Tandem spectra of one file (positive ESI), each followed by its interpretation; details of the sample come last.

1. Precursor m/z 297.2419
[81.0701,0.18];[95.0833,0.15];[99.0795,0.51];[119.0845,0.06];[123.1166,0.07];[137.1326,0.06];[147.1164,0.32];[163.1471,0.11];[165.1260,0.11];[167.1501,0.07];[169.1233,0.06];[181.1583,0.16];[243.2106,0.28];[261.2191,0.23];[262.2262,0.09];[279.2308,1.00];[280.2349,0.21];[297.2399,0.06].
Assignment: Ion C18H33O3+, likely [M+H]+ of C18H32O3; structure open. Likely class: Fatty Acyls. Observed at 5.3 min.
Peak formulas, by exact mass: 81.0701 C6H9+; 99.0795 C6H11O+ (C12H22O2 lost); 119.0845 C9H11+ (C9H22O3 lost); 123.1166 C9H15+ (C9H18O3 lost); 137.1326 C10H17+ (C8H16O3 lost); 147.1164 C11H15+ (C7H18O3 lost); 163.1471 C12H19+ (C6H14O3 lost); 165.1260 C11H17O+ (C7H16O2 lost); 181.1583 C12H21O+ (C6H12O2 lost); 243.2106 C18H27+ (3 H2O lost); 279.2308 C18H31O2+ (H2O lost); 297.2399 C18H33O3+ precursor

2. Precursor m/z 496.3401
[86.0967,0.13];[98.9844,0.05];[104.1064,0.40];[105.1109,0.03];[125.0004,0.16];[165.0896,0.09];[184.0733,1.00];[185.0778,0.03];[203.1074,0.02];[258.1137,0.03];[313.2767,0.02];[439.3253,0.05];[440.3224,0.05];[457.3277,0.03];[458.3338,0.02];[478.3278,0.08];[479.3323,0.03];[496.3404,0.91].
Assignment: Level 3: LPC 16:0 | C24H50NO7P | [M+H]+. Observed at 4.8 min.
Peak formulas, by exact mass: 86.0967 C5H12N+; 98.9844 H4O4P+; 104.1064 C5H14NO+; 165.0896 C10H13O2+; 184.0733 C5H15NO4P+; 478.3278 C24H49NO6P+ (H2O lost); 496.3404 C24H51NO7P+ precursor

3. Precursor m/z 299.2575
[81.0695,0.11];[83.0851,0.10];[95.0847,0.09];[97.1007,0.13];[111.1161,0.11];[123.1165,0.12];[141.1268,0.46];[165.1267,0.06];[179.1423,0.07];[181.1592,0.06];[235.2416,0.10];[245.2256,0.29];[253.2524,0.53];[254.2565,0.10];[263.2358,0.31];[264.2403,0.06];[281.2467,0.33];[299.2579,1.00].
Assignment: The ion is C18H35O3+. Likely class: Fatty Acyls. Observed at 5.6 min.
Peak formulas, by exact mass: 81.0695 C6H9+; 83.0851 C6H11+; 95.0847 C7H11+; 97.1007 C7H13+; 111.1161 C8H15+ (C10H20O3 lost); 123.1165 C9H15+ (C9H20O3 lost); 141.1268 C9H17O+ (C9H18O2 lost); 235.2416 C17H31+ (CH2O2 + H2O lost); 245.2256 C18H29+ (3 H2O lost); 253.2524 C17H33O+ (CH2O2 lost); 263.2358 C18H31O+ (2 H2O lost); 281.2467 C18H33O2+ (H2O lost); 299.2579 C18H35O3+ precursor

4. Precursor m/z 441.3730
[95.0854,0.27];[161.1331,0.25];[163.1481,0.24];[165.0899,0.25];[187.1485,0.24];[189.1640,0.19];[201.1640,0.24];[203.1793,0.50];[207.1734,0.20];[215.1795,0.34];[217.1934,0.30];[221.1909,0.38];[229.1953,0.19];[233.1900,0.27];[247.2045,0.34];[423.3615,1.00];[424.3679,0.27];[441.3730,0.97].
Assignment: The ion is C30H49O2+. Likely class: Prenol lipids. Observed at 5.6 min.
Peak formulas, by exact mass: 95.0854 C7H11+; 163.1481 C12H19+; 165.0899 C10H13O2+; 189.1640 C14H21+; 203.1793 C15H23+; 207.1734 C14H23O+; 215.1795 C16H23+; 217.1934 C16H25+; 233.1900 C16H25O+; 247.2045 C17H27O+ (C13H22O lost); 423.3615 C30H47O+ (H2O lost); 424.3679 C30H48O+•; 441.3730 C30H49O2+ precursor

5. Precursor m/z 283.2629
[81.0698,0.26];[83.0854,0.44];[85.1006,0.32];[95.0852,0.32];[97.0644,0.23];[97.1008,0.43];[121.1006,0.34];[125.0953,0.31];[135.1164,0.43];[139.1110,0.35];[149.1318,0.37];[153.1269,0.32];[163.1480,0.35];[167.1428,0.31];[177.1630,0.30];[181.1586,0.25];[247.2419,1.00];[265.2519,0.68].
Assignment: The ion is C18H35O2+. Observed at 5.4 min.
Peak formulas, by exact mass: 81.0698 C6H9+; 83.0854 C6H11+; 85.1006 C6H13+ (C12H22O2 lost); 95.0852 C7H11+ (C11H24O2 lost); 97.0644 C6H9O+ (C12H26O lost); 97.1008 C7H13+ (C11H22O2 lost); 121.1006 C9H13+ (C9H22O2 lost); 125.0953 C8H13O+ (C10H22O lost); 135.1164 C10H15+ (C8H20O2 lost); 139.1110 C9H15O+ (C9H20O lost); 149.1318 C11H17+ (C7H18O2 lost); 153.1269 C10H17O+ (C8H18O lost); 167.1428 C11H19O+ (C7H16O lost); 181.1586 C12H21O+ (C6H14O lost); 247.2419 C18H31+ (2 H2O lost); 265.2519 C18H33O+ (H2O lost)

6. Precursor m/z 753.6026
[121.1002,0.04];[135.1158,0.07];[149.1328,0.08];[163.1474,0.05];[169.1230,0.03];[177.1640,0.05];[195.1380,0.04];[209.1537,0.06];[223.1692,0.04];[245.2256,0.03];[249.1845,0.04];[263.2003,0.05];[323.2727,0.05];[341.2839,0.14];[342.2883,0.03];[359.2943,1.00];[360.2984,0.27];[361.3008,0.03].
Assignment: The ion is C48H81O6+. Likely class: Steroids and steroid derivatives. Observed at 5.2 min.
Peak formulas, by exact mass: 135.1158 C10H15+; 149.1328 C11H17+; 163.1474 C12H19+; 177.1640 C13H21+; 195.1380 C12H19O2+; 209.1537 C13H21O2+; 263.2003 C17H27O2+; 323.2727 C24H35+; 341.2839 C24H37O+; 359.2943 C24H39O2+

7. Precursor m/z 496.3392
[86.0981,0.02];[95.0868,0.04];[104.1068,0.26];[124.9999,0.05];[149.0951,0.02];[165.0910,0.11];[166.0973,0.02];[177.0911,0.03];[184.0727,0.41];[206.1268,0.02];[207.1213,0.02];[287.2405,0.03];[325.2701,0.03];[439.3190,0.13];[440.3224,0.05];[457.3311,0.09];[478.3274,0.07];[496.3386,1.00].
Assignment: [M+H]+ of LPC 16:0, C24H50NO7P (rule-based lipid annotation). Observed at 4.8 min.
Peak formulas, by exact mass: 104.1068 C5H14NO+; 124.9999 C2H6O4P+; 149.0951 C10H13O+; 165.0910 C10H13O2+; 177.0911 C11H13O2+; 184.0727 C5H15NO4P+; 478.3274 C24H49NO6P+ (H2O lost); 496.3386 C24H51NO7P+ precursor

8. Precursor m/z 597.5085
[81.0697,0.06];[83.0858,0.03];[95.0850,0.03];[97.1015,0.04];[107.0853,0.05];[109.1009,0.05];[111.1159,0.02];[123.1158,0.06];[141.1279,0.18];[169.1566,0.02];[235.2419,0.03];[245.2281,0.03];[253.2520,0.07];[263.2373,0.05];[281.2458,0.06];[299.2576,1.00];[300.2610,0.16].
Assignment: The ion is C36H69O6+. Likely class: Fatty Acyls. Observed at 5.7 min.
Peak formulas, by exact mass: 81.0697 C6H9+; 97.1015 C7H13+; 107.0853 C8H11+; 109.1009 C8H13+; 123.1158 C9H15+; 253.2520 C17H33O+; 281.2458 C18H33O2+; 299.2576 C18H35O3+

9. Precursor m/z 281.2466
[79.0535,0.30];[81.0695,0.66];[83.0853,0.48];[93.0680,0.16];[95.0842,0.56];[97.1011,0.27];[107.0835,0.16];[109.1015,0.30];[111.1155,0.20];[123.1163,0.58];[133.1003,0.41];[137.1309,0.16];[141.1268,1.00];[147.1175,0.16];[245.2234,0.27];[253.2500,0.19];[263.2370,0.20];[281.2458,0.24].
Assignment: The ion is C18H33O2+. Observed at 5.6 min.
Peak formulas, by exact mass: 79.0535 C6H7+; 81.0695 C6H9+; 83.0853 C6H11+ (C12H22O2 lost); 97.1011 C7H13+ (C11H20O2 lost); 109.1015 C8H13+ (C10H20O2 lost); 111.1155 C8H15+ (C10H18O2 lost); 123.1163 C9H15+ (C9H18O2 lost); 133.1003 C10H13+ (C8H20O2 lost); 141.1268 C9H17O+ (C9H16O lost); 263.2370 C18H31O+ (H2O lost); 281.2458 C18H33O2+ precursor

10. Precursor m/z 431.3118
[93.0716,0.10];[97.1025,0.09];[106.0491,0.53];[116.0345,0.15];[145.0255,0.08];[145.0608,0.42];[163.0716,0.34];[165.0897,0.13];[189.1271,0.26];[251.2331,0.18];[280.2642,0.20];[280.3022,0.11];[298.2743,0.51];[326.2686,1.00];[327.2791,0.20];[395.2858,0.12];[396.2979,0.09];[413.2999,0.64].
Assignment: Ion C22H43N2O6+, likely [M+H]+ of C22H42N2O6; structure open. Likely class: Carboxylic acids and derivatives. Observed at 4.7 min.
Peak formulas, by exact mass: 106.0491 C3H8NO3+; 116.0345 C4H6NO3+; 145.0608 C5H9N2O3+; 163.0716 C5H11N2O4+; 165.0897 C10H13O2+; 189.1271 C13H17O+; 326.2686 C19H36NO3+ (C3H7NO3 lost); 413.2999 C22H41N2O5+ (H2O lost)
Structure candidates for C22H42N2O6 [M+H]+, most likely first: 0.46 N-3-hydroxy-13-methyl-hexadecanoyl glycyl-serine, CC(C)CCCCCCCCCCCC(O)CC(=O)NCC(=O)NC(CO)C(=O)O; 0.04 CCCCCCCCCCCCCCC(O)CC(=O)NCC(=O)NC(CO)C(=O)O (in silico); 0.50 something else

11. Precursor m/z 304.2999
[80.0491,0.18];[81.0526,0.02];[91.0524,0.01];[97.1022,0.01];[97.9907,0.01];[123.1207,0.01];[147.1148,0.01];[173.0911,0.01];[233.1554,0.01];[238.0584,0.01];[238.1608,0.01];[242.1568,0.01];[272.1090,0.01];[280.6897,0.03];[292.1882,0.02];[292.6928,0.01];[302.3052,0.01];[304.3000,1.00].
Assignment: The ion is C21H38N+. Likely class: Pyridines and derivatives. Observed at 5.5 min.
Peak formulas, by exact mass: 80.0491 C5H6N+; 304.3000 C21H38N+ precursor

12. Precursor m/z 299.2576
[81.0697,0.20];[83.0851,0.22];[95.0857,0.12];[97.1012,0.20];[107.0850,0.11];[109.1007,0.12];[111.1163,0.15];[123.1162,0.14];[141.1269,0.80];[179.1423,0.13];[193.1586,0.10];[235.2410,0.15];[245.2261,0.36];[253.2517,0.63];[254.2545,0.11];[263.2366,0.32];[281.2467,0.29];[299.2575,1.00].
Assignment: The ion is C18H35O3+. Observed at 5.7 min.
Peak formulas, by exact mass: 81.0697 C6H9+; 83.0851 C6H11+; 95.0857 C7H11+; 97.1012 C7H13+; 107.0850 C8H11+ (C10H24O3 lost); 109.1007 C8H13+ (C10H22O3 lost); 111.1163 C8H15+ (C10H20O3 lost); 123.1162 C9H15+ (C9H20O3 lost); 141.1269 C9H17O+ (C9H18O2 lost); 235.2410 C17H31+ (CH2O2 + H2O lost); 245.2261 C18H29+ (3 H2O lost); 253.2517 C17H33O+ (CH2O2 lost); 263.2366 C18H31O+ (2 H2O lost); 281.2467 C18H33O2+ (H2O lost); 299.2575 C18H35O3+ precursor

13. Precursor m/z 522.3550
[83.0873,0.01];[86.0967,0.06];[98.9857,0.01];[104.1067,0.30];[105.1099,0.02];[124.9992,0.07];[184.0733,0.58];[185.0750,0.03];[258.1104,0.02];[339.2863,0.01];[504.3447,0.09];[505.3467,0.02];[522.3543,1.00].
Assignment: Level 3: LPC 18:1 | C26H52NO7P | [M+H]+. The chain is known only by its carbons and double bonds. Observed at 5.0 min.
Peak formulas, by exact mass: 86.0967 C5H12N+; 104.1067 C5H14NO+; 124.9992 C2H6O4P+; 184.0733 C5H15NO4P+; 504.3447 C26H51NO6P+ (H2O lost); 522.3543 C26H53NO7P+ precursor

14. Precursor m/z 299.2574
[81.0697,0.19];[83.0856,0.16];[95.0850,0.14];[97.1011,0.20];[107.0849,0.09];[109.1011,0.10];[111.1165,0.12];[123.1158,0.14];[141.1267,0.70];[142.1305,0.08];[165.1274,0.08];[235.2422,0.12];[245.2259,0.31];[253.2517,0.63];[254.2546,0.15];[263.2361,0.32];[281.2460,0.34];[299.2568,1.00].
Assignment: The ion is C18H35O3+. Observed at 5.6 min.
Peak formulas, by exact mass: 81.0697 C6H9+; 83.0856 C6H11+; 95.0850 C7H11+; 97.1011 C7H13+; 107.0849 C8H11+ (C10H24O3 lost); 109.1011 C8H13+ (C10H22O3 lost); 111.1165 C8H15+ (C10H20O3 lost); 123.1158 C9H15+ (C9H20O3 lost); 141.1267 C9H17O+ (C9H18O2 lost); 235.2422 C17H31+ (CH2O2 + H2O lost); 245.2259 C18H29+ (3 H2O lost); 253.2517 C17H33O+ (CH2O2 lost); 263.2361 C18H31O+ (2 H2O lost); 281.2460 C18H33O2+ (H2O lost); 299.2568 C18H35O3+ precursor

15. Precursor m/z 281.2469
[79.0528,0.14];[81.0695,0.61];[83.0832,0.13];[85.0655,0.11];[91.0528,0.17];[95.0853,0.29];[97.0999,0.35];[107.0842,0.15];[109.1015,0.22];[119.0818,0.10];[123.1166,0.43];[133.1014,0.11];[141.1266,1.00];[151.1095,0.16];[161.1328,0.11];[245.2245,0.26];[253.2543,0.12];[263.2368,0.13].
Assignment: The ion is C18H33O2+. Observed at 5.7 min.
Peak formulas, by exact mass: 81.0695 C6H9+; 95.0853 C7H11+ (C11H22O2 lost); 97.0999 C7H13+ (C11H20O2 lost); 107.0842 C8H11+ (C10H22O2 lost); 109.1015 C8H13+ (C10H20O2 lost); 123.1166 C9H15+ (C9H18O2 lost); 133.1014 C10H13+ (C8H20O2 lost); 141.1266 C9H17O+ (C9H16O lost); 245.2245 C18H29+ (2 H2O lost); 263.2368 C18H31O+ (H2O lost)

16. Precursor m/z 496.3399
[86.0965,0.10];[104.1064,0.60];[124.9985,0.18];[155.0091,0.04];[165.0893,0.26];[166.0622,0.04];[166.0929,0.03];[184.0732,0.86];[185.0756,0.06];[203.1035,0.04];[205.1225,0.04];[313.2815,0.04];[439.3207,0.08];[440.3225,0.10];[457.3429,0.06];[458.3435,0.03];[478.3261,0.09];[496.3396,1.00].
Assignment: Lipid: LPC 16:0 (C24H50NO7P, [M+H]+). The spectrum gives chain length, not branching or attachment site. Observed at 4.8 min.
Peak formulas, by exact mass: 86.0965 C5H12N+; 104.1064 C5H14NO+; 124.9985 C2H6O4P+; 155.0091 C3H8O5P+; 166.0622 C5H13NO3P+; 184.0732 C5H15NO4P+; 478.3261 C24H49NO6P+ (H2O lost); 496.3396 C24H51NO7P+ precursor

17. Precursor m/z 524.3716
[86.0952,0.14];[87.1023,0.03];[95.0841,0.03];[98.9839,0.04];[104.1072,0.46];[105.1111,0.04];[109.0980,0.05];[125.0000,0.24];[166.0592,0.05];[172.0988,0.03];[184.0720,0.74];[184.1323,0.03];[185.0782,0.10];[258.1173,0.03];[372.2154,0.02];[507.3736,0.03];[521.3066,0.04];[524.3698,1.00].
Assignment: LPC 18:0, C26H54NO7P, [M+H]+; lysophosphatidylcholine by its class-specific fragments. Observed at 5.5 min.
Peak formulas, by exact mass: 86.0952 C5H12N+; 98.9839 H4O4P+; 104.1072 C5H14NO+; 125.0000 C2H6O4P+; 184.0720 C5H15NO4P+; 184.1323 C10H18NO2+; 524.3698 C26H55NO7P+ precursor

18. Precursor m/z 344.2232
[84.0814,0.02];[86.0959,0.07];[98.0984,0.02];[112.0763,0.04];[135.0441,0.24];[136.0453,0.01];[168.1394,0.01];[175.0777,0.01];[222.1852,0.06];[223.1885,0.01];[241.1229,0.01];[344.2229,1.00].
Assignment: Putatively Piperolein B (C21H29NO3, [M+H]+): C1Oc2ccc(C=CCCCCCCC(=O)N3CCCCC3)cc2O1. Compound class: Organoheterocyclic compounds > Benzodioxoles. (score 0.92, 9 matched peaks). Observed at 5.1 min.
Peak formulas, by exact mass: 84.0814 C5H10N+ tetrahydropyridinium (piperidine type); 86.0959 C5H12N+; 112.0763 C6H10NO+; 135.0441 C8H7O2+; 222.1852 C14H24NO+ (C7H6O2 lost); 344.2229 C21H30NO3+ precursor

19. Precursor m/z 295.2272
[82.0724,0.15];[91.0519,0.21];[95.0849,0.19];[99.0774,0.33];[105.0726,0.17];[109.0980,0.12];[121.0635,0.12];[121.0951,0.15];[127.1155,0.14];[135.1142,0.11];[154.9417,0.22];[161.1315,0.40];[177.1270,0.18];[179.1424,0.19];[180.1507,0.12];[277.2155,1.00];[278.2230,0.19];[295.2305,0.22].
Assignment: The ion is C18H31O3+. Likely class: Fatty Acyls. Observed at 5.0 min.
Peak formulas, by exact mass: 95.0849 C7H11+; 121.0635 C8H9O+ (C10H22O2 lost); 161.1315 C12H17+ (C6H14O3 lost); 177.1270 C12H17O+ (C6H14O2 lost); 179.1424 C12H19O+ (C6H12O2 lost); 277.2155 C18H29O2+ (H2O lost); 278.2230 C18H30O2+•

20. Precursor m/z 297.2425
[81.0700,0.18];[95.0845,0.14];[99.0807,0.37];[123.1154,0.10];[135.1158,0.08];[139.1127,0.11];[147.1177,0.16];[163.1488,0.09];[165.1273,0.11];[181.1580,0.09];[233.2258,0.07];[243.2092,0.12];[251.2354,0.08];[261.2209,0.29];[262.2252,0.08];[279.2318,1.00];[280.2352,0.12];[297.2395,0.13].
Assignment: Ion C18H33O3+, likely [M+H]+ of C18H32O3; structure open. Likely class: Fatty Acyls. Observed at 5.3 min.
Peak formulas, by exact mass: 81.0700 C6H9+; 95.0845 C7H11+; 99.0807 C6H11O+ (C12H22O2 lost); 135.1158 C10H15+ (C8H18O3 lost); 165.1273 C11H17O+ (C7H16O2 lost); 181.1580 C12H21O+ (C6H12O2 lost); 233.2258 C17H29+ (CH2O2 + H2O lost); 243.2092 C18H27+ (3 H2O lost); 251.2354 C17H31O+ (CH2O2 lost); 261.2209 C18H29O+ (2 H2O lost); 279.2318 C18H31O2+ (H2O lost); 297.2395 C18H33O3+ precursor

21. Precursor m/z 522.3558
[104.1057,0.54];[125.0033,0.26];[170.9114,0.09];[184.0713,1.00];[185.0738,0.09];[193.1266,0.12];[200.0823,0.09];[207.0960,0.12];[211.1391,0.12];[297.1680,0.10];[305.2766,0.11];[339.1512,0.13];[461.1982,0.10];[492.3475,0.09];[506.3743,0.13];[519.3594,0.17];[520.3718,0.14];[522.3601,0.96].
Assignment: lysophosphatidylcholine; LPC 18:1; C26H52NO7P; [M+H]+. Observed at 5.0 min.
Peak formulas, by exact mass: 104.1057 C5H14NO+

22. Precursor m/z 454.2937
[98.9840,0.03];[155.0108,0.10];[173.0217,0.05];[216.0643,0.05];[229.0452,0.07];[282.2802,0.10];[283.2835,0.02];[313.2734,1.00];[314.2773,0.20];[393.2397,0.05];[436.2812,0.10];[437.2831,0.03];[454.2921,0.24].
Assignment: Level 3: LPE 16:0 | C21H44NO7P | [M+H]+. Observed at 4.7 min.
Peak formulas, by exact mass: 155.0108 C3H8O5P+; 313.2734 C19H37O3+ (C2H8NO4P lost); 393.2397 C19H38O6P+ (C2H7NO lost); 436.2812 C21H43NO6P+ (H2O lost); 454.2921 C21H45NO7P+ precursor

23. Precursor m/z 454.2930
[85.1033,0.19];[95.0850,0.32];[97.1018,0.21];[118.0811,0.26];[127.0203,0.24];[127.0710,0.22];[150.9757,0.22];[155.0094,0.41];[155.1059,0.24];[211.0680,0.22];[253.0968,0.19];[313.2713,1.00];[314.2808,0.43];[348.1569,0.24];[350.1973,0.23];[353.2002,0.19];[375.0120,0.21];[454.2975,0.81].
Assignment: Level 3: LPE 16:0 | C21H44NO7P | [M+H]+. Branching and the place of the chain on the backbone are not determined. Observed at 4.7 min.
Peak formulas, by exact mass: 95.0850 C7H11+; 155.0094 C3H8O5P+; 155.1059 C9H15O2+; 313.2713 C19H37O3+ (C2H8NO4P lost)

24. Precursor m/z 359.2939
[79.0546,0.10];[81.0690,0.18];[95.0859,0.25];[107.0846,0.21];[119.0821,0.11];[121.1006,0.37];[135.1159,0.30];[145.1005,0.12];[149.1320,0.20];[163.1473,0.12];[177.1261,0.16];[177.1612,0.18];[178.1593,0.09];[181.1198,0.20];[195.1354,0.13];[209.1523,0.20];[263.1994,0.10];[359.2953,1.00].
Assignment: The ion is C24H39O2+. Observed at 5.0 min.
Peak formulas, by exact mass: 79.0546 C6H7+; 81.0690 C6H9+; 95.0859 C7H11+; 107.0846 C8H11+; 121.1006 C9H13+; 135.1159 C10H15+; 145.1005 C11H13+; 149.1320 C11H17+; 163.1473 C12H19+ (C12H20O2 lost); 177.1261 C12H17O+ (C12H22O lost); 209.1523 C13H21O2+ (C11H18 lost); 263.1994 C17H27O2+ (C7H12 lost); 359.2953 C24H39O2+ precursor

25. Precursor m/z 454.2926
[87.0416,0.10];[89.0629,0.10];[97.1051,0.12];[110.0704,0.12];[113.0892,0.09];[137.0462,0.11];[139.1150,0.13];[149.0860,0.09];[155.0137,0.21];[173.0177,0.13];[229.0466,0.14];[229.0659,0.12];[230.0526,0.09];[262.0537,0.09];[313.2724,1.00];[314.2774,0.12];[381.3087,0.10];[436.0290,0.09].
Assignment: [M+H]+ of LPE 16:0, C21H44NO7P (rule-based lipid annotation). Branching and the place of the chain on the backbone are not determined. Observed at 4.6 min.
Peak formulas, by exact mass: 137.0462 C7H7NO2+•; 229.0466 C6H14O7P+; 313.2724 C19H37O3+ (C2H8NO4P lost)

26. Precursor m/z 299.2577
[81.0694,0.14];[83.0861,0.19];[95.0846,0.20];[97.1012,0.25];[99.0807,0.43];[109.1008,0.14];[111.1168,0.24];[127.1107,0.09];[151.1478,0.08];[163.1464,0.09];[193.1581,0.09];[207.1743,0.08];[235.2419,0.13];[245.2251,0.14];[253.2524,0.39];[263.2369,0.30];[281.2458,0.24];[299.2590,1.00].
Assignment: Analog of FA 18:2;O; mass difference +2.0157, +H2. Likely C18H34O3, observed as [M+H]+. The link is tentative. Observed at 5.5 min.
Peak formulas, by exact mass: 81.0694 C6H9+; 83.0861 C6H11+; 95.0846 C7H11+; 97.1012 C7H13+; 99.0807 C6H11O+; 109.1008 C8H13+ (C10H22O3 lost); 111.1168 C8H15+ (C10H20O3 lost); 127.1107 C8H15O+ (C10H20O2 lost); 151.1478 C11H19+ (C7H16O3 lost); 235.2419 C17H31+ (CH2O2 + H2O lost); 245.2251 C18H29+ (3 H2O lost); 253.2524 C17H33O+ (CH2O2 lost); 263.2369 C18H31O+ (2 H2O lost); 281.2458 C18H33O2+ (H2O lost); 299.2590 C18H35O3+ precursor

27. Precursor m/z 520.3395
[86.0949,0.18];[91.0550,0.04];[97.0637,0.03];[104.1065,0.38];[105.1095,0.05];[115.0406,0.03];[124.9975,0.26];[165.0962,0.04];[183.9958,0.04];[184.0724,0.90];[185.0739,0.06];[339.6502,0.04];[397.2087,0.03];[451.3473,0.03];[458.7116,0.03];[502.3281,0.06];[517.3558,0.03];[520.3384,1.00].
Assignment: LPC 18:2, C26H50NO7P, [M+H]+; lysophosphatidylcholine by its class-specific fragments. Observed at 4.5 min.
Peak formulas, by exact mass: 104.1065 C5H14NO+; 184.0724 C5H15NO4P+; 502.3281 C26H49NO6P+ (H2O lost); 520.3384 C26H51NO7P+ precursor

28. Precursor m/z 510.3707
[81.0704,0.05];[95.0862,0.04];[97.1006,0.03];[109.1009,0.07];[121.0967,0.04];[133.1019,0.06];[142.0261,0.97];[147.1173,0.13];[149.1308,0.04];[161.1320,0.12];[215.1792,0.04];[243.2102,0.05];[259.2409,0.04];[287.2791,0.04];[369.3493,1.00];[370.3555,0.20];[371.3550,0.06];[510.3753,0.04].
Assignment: Level 3: C29H52NO4P | [M+H]+ | CC(C)CCCC(C)C1CCC2C3CC=C4CC(OP(=O)(O)OCCN)CCC4(C)C3CCC12C or isomer. Observed at 6.2 min.
Peak formulas, by exact mass: 81.0704 C6H9+; 97.1006 C7H13+; 109.1009 C8H13+; 142.0261 C2H9NO4P+; 161.1320 C12H17+; 215.1792 C16H23+; 243.2102 C18H27+; 259.2409 C19H31+; 369.3493 C27H45+ (C2H8NO4P lost)

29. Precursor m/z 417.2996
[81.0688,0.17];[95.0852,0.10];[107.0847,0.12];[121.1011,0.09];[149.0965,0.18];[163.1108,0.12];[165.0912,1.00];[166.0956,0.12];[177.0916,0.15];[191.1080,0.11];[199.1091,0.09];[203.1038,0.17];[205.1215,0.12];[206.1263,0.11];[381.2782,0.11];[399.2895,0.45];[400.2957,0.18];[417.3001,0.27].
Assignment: The ion is C26H41O4+. Observed at 5.5 min.
Peak formulas, by exact mass: 81.0688 C6H9+; 95.0852 C7H11+; 107.0847 C8H11+; 121.1011 C9H13+; 149.0965 C10H13O+; 163.1108 C11H15O+; 165.0912 C10H13O2+; 205.1215 C13H17O2+; 381.2782 C26H37O2+ (2 H2O lost); 399.2895 C26H39O3+ (H2O lost); 417.3001 C26H41O4+ precursor
Structure candidates for C26H40O4 [M+H]+, most likely first: 0.11 CC(=CCCCCC(C)C(=O)O)CCCC1(C)CCc2c(C)c(O)c(C)c(C)c2O1; 0.89 something else

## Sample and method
Source: Homo sapiens
Instrument: maXis
Sample metadata: material: feces; clinical group: healthy; extract: methanol-water (1:1); method: reverse phase C18, ESI positive, maXis II
Dataset: twin study
Keywords: fecal, NAFLD, twins
Repository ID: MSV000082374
